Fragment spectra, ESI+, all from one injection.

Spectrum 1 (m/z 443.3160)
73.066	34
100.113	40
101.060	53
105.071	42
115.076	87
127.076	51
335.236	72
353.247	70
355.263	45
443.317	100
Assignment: The ion is C28H43O4+. Class: Steroids and steroid derivatives. Observed at 639 s.
Candidates for C28H46O6 [M+H-2H2O]+, with the chance of each: 14% CC(CCC(=O)OCC=CCO)C1CCC2C3C(O)CC4CC(O)CCC4(C)C3CC(O)C12C; 86% something else
Assigned peaks: 443.317 precursor; 355.263 C24H35O2+; 353.247 C24H33O2+; 127.076 C7H11O2+; 115.076 C6H11O2+; 105.071 C8H9+; 101.060 C5H9O2+; 73.066 C4H9O+

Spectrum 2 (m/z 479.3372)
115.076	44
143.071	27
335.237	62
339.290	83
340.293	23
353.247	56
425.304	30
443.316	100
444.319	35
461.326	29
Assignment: Likely formula C28H46O6 ([M+H]+, ion C28H47O6+). Class: Steroids and steroid derivatives. Observed at 639 s.
Assigned peaks: 461.326 C28H45O5+; 443.316 C28H43O4+; 425.304 C28H41O3+; 339.290 C21H39O3+; 115.076 C6H11O2+

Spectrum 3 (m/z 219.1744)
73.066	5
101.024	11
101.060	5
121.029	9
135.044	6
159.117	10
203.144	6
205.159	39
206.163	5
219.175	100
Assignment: The ion is C15H23O+. Observed at 641 s.
Candidates for C15H24O2 [M+H-H2O]+, with the chance of each: 12% 2,6-di-tert-butyl-4-methoxyphenol, COc1cc(C(C)(C)C)c(O)c(C(C)(C)C)c1; 10% 3,5-Di-tert-butyl-4-hydroxybenzyl alcohol, CC(C)(C)c1cc(CO)cc(C(C)(C)C)c1O; 78% something else
Assigned peaks: 219.175 precursor; 205.159 C14H21O+; 203.144 C14H19O+; 159.117 C12H15+; 73.066 C4H9O+

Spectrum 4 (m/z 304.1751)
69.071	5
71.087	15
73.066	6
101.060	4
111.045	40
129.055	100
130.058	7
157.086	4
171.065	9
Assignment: Likely formula C14H22O6 ([M+NH4]+, ion C14H26NO6+). Observed at 644 s.
Assigned peaks: 171.065 C8H11O4+; 157.086 C8H13O3+; 129.055 C6H9O3+; 111.045 C6H7O2+; 101.060 C5H9O2+; 73.066 C4H9O+; 71.087 C5H11+; 69.071 C5H9+

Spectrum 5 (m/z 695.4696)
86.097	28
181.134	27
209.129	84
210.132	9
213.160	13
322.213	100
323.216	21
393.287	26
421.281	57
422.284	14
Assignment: Not annotated. Observed at 644 s.

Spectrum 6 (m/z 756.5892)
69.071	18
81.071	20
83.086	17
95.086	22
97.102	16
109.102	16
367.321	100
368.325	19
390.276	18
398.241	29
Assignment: Likely formula C43H82NO7P ([M+H]+, ion C43H83NO7P+). Class: Glycerophospholipids. Observed at 646 s.
Assigned peaks: 390.276 C20H41NO4P+; 367.321 C23H43O3+; 109.102 C8H13+; 97.102 C7H13+; 95.086 C7H11+; 83.086 C6H11+; 81.071 C6H9+; 69.071 C5H9+

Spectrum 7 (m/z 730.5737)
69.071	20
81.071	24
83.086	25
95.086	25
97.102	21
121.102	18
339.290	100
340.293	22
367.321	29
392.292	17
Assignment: The ion is C41H81NO7P+. Class: Glycerophospholipids. Observed at 648 s.
Assigned peaks: 392.292 C20H43NO4P+; 367.321 C23H43O3+; 339.290 C21H39O3+; 121.102 C9H13+; 97.102 C7H13+; 95.086 C7H11+; 83.086 C6H11+; 81.071 C6H9+; 69.071 C5H9+

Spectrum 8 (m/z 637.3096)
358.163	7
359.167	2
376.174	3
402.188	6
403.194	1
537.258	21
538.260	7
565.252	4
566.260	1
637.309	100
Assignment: Likely formula C33H46N2O9 ([M+Na]+, ion C33H46N2NaO9+). Observed at 656 s.
Assigned peaks: 637.309 precursor; 565.252 C29H38N2NaO8+; 537.258 C28H38N2NaO7+; 376.174 C18H27NNaO6+; 358.163 C18H25NNaO5+

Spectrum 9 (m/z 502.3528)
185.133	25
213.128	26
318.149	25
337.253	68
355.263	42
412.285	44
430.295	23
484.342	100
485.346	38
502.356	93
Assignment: Tentative composition C30H48NO5+. Observed at 656 s.
Assigned peaks: 502.356 precursor; 484.342 C30H46NO4+; 430.295 C26H40NO4+; 412.285 C26H38NO3+; 355.263 C24H35O2+; 337.253 C24H33O+; 318.149 C18H22O5+•; 213.128 C15H17O+; 185.133 C14H17+

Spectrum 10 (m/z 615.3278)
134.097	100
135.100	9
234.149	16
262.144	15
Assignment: The ion is C33H47N2O9+. This ion alone may not settle the call. Observed at 657 s.
Assigned peaks: 262.144 C15H20NO3+; 234.149 C14H20NO2+; 134.097 C9H12N+

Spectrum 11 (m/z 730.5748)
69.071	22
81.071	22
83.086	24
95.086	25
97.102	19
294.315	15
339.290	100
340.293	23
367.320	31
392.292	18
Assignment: The ion is C41H81NO7P+. Class: Glycerophospholipids. Observed at 658 s.
Assigned peaks: 392.292 C20H43NO4P+; 367.320 C23H43O3+; 339.290 C21H39O3+; 294.315 C20H40N+; 97.102 C7H13+; 95.086 C7H11+; 83.086 C6H11+; 81.071 C6H9+; 69.071 C5H9+

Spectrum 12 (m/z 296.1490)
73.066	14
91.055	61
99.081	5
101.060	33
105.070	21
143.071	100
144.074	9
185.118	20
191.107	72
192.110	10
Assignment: Likely formula C15H18O5 ([M+NH4]+, ion C15H22NO5+). Observed at 659 s.
Assigned peaks: 191.107 C12H15O2+; 185.118 C10H17O3+; 105.070 C8H9+; 101.060 C5H9O2+; 99.081 C6H11O+; 91.055 C7H7+; 73.066 C4H9O+

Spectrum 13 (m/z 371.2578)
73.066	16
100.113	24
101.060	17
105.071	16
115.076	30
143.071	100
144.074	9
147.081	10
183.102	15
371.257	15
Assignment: Tentative composition C24H35O3+. Observed at 660 s.
Assigned peaks: 371.257 precursor; 183.102 C10H15O3+; 147.081 C10H11O+; 115.076 C6H11O2+; 105.071 C8H9+; 101.060 C5H9O2+; 73.066 C4H9O+

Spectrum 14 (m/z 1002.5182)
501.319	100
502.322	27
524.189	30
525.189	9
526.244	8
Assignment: No confident match or formula. Observed at 661 s.

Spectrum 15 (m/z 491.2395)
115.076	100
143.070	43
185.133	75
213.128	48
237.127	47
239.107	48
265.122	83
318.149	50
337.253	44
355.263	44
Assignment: Likely formula C25H31NO8 ([M+NH4]+, ion C25H35N2O8+). Observed at 662 s.
Candidates for C25H31NO8 [M+NH4]+, with the chance of each: 12% CC=C(C=C(C)C=C(C)C=CC=C(C)C(=O)C12OC1C(O)(CCOC(C)=O)NC2=O)C(=O)OC (in silico); 88% something else
Assigned peaks: 337.253 C24H33O+; 318.149 C18H22O5+•; 265.122 C18H17O2+; 239.107 C16H15O2+; 237.127 C17H17O+; 213.128 C15H17O+; 185.133 C14H17+; 115.076 C6H11O2+

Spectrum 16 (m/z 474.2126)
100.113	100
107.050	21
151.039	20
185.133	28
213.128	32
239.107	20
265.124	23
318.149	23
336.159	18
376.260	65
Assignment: The ion is C25H32NO8+. This ion alone may not settle the call. Observed at 663 s.
Assigned peaks: 336.159 C21H22NO3+; 318.149 C18H22O5+•; 265.124 C18H17O2+; 239.107 C16H15O2+; 213.128 C15H17O+; 185.133 C14H17+; 151.039 C8H7O3+; 107.050 C7H7O+; 100.113 C6H14N+

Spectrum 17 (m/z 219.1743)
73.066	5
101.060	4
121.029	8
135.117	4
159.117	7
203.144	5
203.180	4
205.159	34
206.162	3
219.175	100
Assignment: The ion is C15H23O+. Observed at 663 s.
Candidates for C15H24O2 [M+H-H2O]+, with the chance of each: 12% 2,6-di-tert-butyl-4-methoxyphenol, COc1cc(C(C)(C)C)c(O)c(C(C)(C)C)c1; 10% 3,5-Di-tert-butyl-4-hydroxybenzyl alcohol, CC(C)(C)c1cc(CO)cc(C(C)(C)C)c1O; 78% something else
Assigned peaks: 219.175 precursor; 205.159 C14H21O+; 203.144 C14H19O+; 159.117 C12H15+; 135.117 C10H15+; 73.066 C4H9O+

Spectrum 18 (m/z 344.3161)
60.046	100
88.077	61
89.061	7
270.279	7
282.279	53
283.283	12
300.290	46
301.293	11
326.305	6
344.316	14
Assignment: The ion is C20H42NO3+. Observed at 665 s.
Candidates for C20H41NO3 [M+H]+, with the chance of each: 39% 4-(hydroxymethyl)-2-methyl-6-tetradecyl-1,3-oxazinan-5-ol, CCCCCCCCCCCCCCC1OC(C)NC(CO)C1O; 61% something else
Assigned peaks: 344.316 precursor; 326.305 C20H40NO2+; 300.290 C18H38NO2+; 282.279 C18H36NO+; 270.279 C17H36NO+; 88.077 C4H10NO+; 60.046 C2H6NO+

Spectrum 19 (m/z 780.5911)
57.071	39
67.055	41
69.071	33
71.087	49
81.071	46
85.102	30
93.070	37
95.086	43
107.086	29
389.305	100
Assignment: The ion is C45H83NO7P+. Class: Glycerophospholipids. Observed at 668 s.
Assigned peaks: 389.305 C25H41O3+; 107.086 C8H11+; 95.086 C7H11+; 93.070 C7H9+; 85.102 C6H13+; 81.071 C6H9+; 71.087 C5H11+; 69.071 C5H9+; 67.055 C5H7+; 57.071 C4H9+

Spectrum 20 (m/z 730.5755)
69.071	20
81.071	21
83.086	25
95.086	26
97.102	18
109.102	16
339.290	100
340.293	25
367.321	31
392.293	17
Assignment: The ion is C41H81NO7P+. Class: Glycerophospholipids. Observed at 669 s.
Assigned peaks: 392.293 C20H43NO4P+; 367.321 C23H43O3+; 339.290 C21H39O3+; 109.102 C8H13+; 97.102 C7H13+; 95.086 C7H11+; 83.086 C6H11+; 81.071 C6H9+; 69.071 C5H9+

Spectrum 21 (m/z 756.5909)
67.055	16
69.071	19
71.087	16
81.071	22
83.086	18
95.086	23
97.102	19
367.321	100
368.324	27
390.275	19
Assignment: Likely formula C43H82NO7P ([M+H]+, ion C43H83NO7P+). Class: Glycerophospholipids. Observed at 669 s.
Assigned peaks: 390.275 C24H38O4+•; 367.321 C23H43O3+; 97.102 C7H13+; 95.086 C7H11+; 83.086 C6H11+; 81.071 C6H9+; 71.087 C5H11+; 69.071 C5H9+; 67.055 C5H7+

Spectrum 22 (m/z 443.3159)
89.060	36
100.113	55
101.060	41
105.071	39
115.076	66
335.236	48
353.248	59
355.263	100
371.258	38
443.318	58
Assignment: The ion is C28H43O4+. Class: Steroids and steroid derivatives. Observed at 669 s.
Candidates for C28H46O6 [M+H-2H2O]+, with the chance of each: 14% CC(CCC(=O)OCC=CCO)C1CCC2C3C(O)CC4CC(O)CCC4(C)C3CC(O)C12C; 86% something else
Assigned peaks: 443.318 precursor; 371.258 C24H35O3+; 355.263 C24H35O2+; 353.248 C24H33O2+; 115.076 C6H11O2+; 105.071 C8H9+; 101.060 C5H9O2+

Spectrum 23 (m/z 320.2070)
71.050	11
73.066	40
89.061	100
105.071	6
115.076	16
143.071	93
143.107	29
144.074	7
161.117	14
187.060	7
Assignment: Likely formula C15H26O6 ([M+NH4]+, ion C15H30NO6+). Observed at 670 s.
Assigned peaks: 161.117 C8H17O3+; 143.107 C8H15O2+; 115.076 C6H11O2+; 105.071 C8H9+; 89.061 C4H9O2+; 73.066 C4H9O+; 71.050 C4H7O+

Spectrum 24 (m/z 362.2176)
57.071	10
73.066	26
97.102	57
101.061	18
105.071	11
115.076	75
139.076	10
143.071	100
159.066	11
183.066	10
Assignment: Likely formula C17H28O7 ([M+NH4]+, ion C17H32NO7+). Observed at 673 s.
Assigned peaks: 183.066 C9H11O4+; 159.066 C7H11O4+; 139.076 C8H11O2+; 115.076 C6H11O2+; 105.071 C8H9+; 101.061 C5H9O2+; 97.102 C7H13+; 73.066 C4H9O+; 57.071 C4H9+

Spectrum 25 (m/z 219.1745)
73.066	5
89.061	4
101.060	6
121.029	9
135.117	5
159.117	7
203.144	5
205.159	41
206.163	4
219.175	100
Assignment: The ion is C15H23O+. Observed at 674 s.
Candidates for C15H24O2 [M+H-H2O]+, with the chance of each: 12% 2,6-di-tert-butyl-4-methoxyphenol, COc1cc(C(C)(C)C)c(O)c(C(C)(C)C)c1; 10% 3,5-Di-tert-butyl-4-hydroxybenzyl alcohol, CC(C)(C)c1cc(CO)cc(C(C)(C)C)c1O; 78% something else
Assigned peaks: 219.175 precursor; 205.159 C14H21O+; 203.144 C14H19O+; 159.117 C12H15+; 135.117 C10H15+; 73.066 C4H9O+

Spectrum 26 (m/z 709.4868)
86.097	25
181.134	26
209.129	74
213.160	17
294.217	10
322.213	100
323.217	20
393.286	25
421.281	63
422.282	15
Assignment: No annotation. Observed at 675 s.

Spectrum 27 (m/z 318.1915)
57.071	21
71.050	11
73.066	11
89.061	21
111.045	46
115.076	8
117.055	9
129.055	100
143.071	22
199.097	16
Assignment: Likely formula C15H24O6 ([M+NH4]+, ion C15H28NO6+). Observed at 675 s.
Assigned peaks: 199.097 C10H15O4+; 129.055 C6H9O3+; 117.055 C5H9O3+; 115.076 C6H11O2+; 111.045 C6H7O2+; 89.061 C4H9O2+; 73.066 C4H9O+; 71.050 C4H7O+; 57.071 C4H9+

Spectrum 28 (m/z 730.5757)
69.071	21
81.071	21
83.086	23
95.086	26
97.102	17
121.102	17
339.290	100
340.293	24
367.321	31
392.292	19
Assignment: The ion is C41H81NO7P+. Class: Glycerophospholipids. Observed at 680 s.
Assigned peaks: 392.292 C20H43NO4P+; 367.321 C23H43O3+; 339.290 C21H39O3+; 121.102 C9H13+; 97.102 C7H13+; 95.086 C7H11+; 83.086 C6H11+; 81.071 C6H9+; 69.071 C5H9+

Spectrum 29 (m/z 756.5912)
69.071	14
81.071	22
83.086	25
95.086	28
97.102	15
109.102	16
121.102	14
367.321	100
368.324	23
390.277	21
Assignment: Likely formula C43H82NO7P ([M+H]+, ion C43H83NO7P+). Class: Glycerophospholipids. Observed at 680 s.
Assigned peaks: 390.277 C20H41NO4P+; 367.321 C23H43O3+; 121.102 C9H13+; 109.102 C8H13+; 97.102 C7H13+; 95.086 C7H11+; 83.086 C6H11+; 81.071 C6H9+; 69.071 C5H9+

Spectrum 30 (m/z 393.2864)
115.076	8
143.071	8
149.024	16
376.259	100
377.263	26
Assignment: Tentative composition C21H37N4O3+. Observed at 684 s.
Candidates for C21H33N3O3 [M+NH4]+, with the chance of each: 25% CC(C)(C)C(=O)Nc1cc(NC(=O)C(C)(C)C)cc(NC(=O)C(C)(C)C)c1; 75% something else
Assigned peaks: 376.259 C21H34N3O3+; 149.024 C8H5O3+; 115.076 C6H11O2+

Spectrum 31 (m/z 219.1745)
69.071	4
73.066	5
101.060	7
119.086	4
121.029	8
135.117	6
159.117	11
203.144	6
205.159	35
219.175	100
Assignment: The ion is C15H23O+. Observed at 685 s.
Candidates for C15H24O2 [M+H-H2O]+, with the chance of each: 12% 2,6-di-tert-butyl-4-methoxyphenol, COc1cc(C(C)(C)C)c(O)c(C(C)(C)C)c1; 10% 3,5-Di-tert-butyl-4-hydroxybenzyl alcohol, CC(C)(C)c1cc(CO)cc(C(C)(C)C)c1O; 78% something else
Assigned peaks: 219.175 precursor; 205.159 C14H21O+; 203.144 C14H19O+; 159.117 C12H15+; 135.117 C10H15+; 119.086 C9H11+; 73.066 C4H9O+; 69.071 C5H9+

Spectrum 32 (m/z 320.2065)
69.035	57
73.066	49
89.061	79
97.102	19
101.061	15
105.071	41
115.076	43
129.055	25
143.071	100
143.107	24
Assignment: Likely formula C15H26O6 ([M+NH4]+, ion C15H30NO6+). Observed at 687 s.
Assigned peaks: 143.107 C8H15O2+; 129.055 C6H9O3+; 115.076 C6H11O2+; 105.071 C8H9+; 101.061 C5H9O2+; 97.102 C7H13+; 89.061 C4H9O2+; 73.066 C4H9O+; 69.035 C4H5O+

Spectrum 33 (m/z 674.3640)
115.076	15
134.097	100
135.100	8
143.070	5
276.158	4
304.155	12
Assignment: Unknown. Observed at 689 s.

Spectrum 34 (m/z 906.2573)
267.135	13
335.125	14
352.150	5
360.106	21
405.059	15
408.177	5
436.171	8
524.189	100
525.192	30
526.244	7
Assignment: No confident match or formula. Observed at 690 s.

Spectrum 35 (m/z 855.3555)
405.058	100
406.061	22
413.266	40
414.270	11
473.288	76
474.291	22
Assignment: No annotation. Observed at 690 s.

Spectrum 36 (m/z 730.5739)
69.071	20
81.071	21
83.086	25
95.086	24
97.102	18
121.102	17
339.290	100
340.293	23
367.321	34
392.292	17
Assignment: The ion is C41H81NO7P+. Class: Glycerophospholipids. Observed at 690 s.
Assigned peaks: 392.292 C20H43NO4P+; 367.321 C23H43O3+; 339.290 C21H39O3+; 121.102 C9H13+; 97.102 C7H13+; 95.086 C7H11+; 83.086 C6H11+; 81.071 C6H9+; 69.071 C5H9+

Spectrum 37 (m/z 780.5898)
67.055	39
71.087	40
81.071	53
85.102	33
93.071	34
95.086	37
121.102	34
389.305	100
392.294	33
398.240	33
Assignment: The ion is C45H83NO7P+. Class: Glycerophospholipids. Observed at 693 s.
Assigned peaks: 389.305 C25H41O3+; 121.102 C9H13+; 95.086 C7H11+; 93.071 C7H9+; 85.102 C6H13+; 81.071 C6H9+; 71.087 C5H11+; 67.055 C5H7+

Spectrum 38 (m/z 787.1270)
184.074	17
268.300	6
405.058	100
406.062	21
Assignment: No annotation. Observed at 696 s.

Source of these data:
Species: Fusarium fujikuroi
Mass spectrometer: Q Exactive
Sample: material: culture extract; medium: high-nitrogen ICI medium (60 mM NH4NO3); treatment: conditioned medium of R. solanacearum ΔrmyA mutant (no ralsolamycin)
Dataset: Fusarium
MassIVE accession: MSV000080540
